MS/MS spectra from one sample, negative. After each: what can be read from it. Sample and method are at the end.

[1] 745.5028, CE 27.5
78.9578 318
96.9684 29
152.9949 410
171.0055 32
227.0323 48 C6H12O7P-
245.0430 12
253.2171 262 C16H29O2-
254.2206 17
255.2327 24
279.2343 31
281.2486 999 C18H33O2-
282.2522 71
417.2398 24
491.2762 10
509.2883 872 C24H46O9P-
510.2919 98
745.5028 222 C40H74O10P- precursor
ID: Lipid: PG 16:1_18:1 (C40H75O10P, [M-H]-).

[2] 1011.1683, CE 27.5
83.0124 88
107.0126 230
109.0284 91
124.0154 83
125.0235 71
151.0027 631
152.0110 153 C7H4O4-•
153.0182 148
169.0136 207 C7H5O5-
178.9978 752
193.0138 67 C9H5O5-
227.0343 98 C13H7O4-
243.0296 69 C13H7O5-
254.0214 83
255.0295 194
269.0089 370
271.0244 303
299.0197 96
300.0279 239 C15H8O7-•
389.0305 77
391.0452 61
405.0627 126 C22H13O8-
407.0403 83 C21H11O9-
418.0325 107
419.0410 319
421.0539 80
433.0218 76
601.0616 449
602.0650 65
625.1423 293 C27H29O17-
763.1154 373 C36H27O19-
805.1261 969 C38H29O20-
806.1313 118
925.1739 81
967.1791 999 C44H39O25- (loss of CO2)
968.1802 164
ID: Composition C45H39O27-; not identified further. (p = 0.99).

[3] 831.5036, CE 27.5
59.0126 19
78.9578 843
96.9684 192
134.9842 11
141.0160 9
152.9949 235
223.0008 98 C6H8O7P-
241.0116 396 C6H10O8P-
242.0154 11
255.2328 632 C16H31O2-
256.2360 47
259.0221 28
277.2172 415 C18H29O2-
278.2204 33
297.0380 28
315.0485 13
391.2256 119 C19H36O6P-
392.2283 10
409.2339 9
413.2104 16
553.2785 93 C25H46O11P-
554.2802 12
571.2896 17
575.2587 15
831.5027 999 C43H76O13P- precursor
ID: Fragments are those of a phosphatidylinositol. Mass fits PI 16:0_18:3, C43H77O13P, as [M-H]-.

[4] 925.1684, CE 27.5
65.0020 100
83.0125 88
107.0126 219
109.0283 88
124.0155 63
149.0230 62
151.0027 625
152.0109 168 C7H4O4-•
153.0183 71
169.0133 186
178.9978 762
191.0552 83
192.0048 63
193.0132 140
203.0340 100
226.0267 84
227.0343 87
253.0134 67
254.0208 98
255.0297 229
269.0090 184
271.0244 193
283.0253 49
299.0189 106
389.0279 98
405.0630 106 C22H13O8-
407.0400 106
419.0406 134
421.0544 52
433.0179 96
447.0306 53
601.0616 391 C30H17O14-
602.0648 63
763.1141 999 C36H27O19-
764.1206 141
925.1676 783 C42H37O24- precursor
ID: Likely formula C42H38O24 ([M-H]-, ion C42H37O24-). (p = 0.98).

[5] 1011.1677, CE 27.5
83.0127 139
107.0128 240
124.0157 69
151.0027 594
152.0106 196
153.0183 189
169.0134 250
178.9978 774
227.0343 65 C13H7O4-
243.0295 66 C13H7O5-
255.0298 181
269.0092 492
271.0245 230
283.0243 60
297.0039 66
299.0188 110
300.0283 196 C15H8O7-•
373.0350 60
389.0302 76
401.1813 169
404.0533 74
405.0628 79 C22H13O8-
418.0336 189
419.0409 467
420.0487 61
421.0578 102 C22H13O9-
447.0355 65
448.0430 79
449.0511 83 C23H13O10-
601.0620 476 C30H17O14-
609.1456 160 C27H29O16-
763.1151 285 C36H27O19-
805.1256 999 C38H29O20-
806.1279 125
967.1791 604 C44H39O25- (loss of CO2)
968.1883 99
ID: Composition C45H39O27-; not identified further. (p = 0.99).

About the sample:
Species named by the depositors: Morus alba
MS platform: Q Exactive
Study: Reference metabolome of Morus alba, several tissues, redundant spectra removed
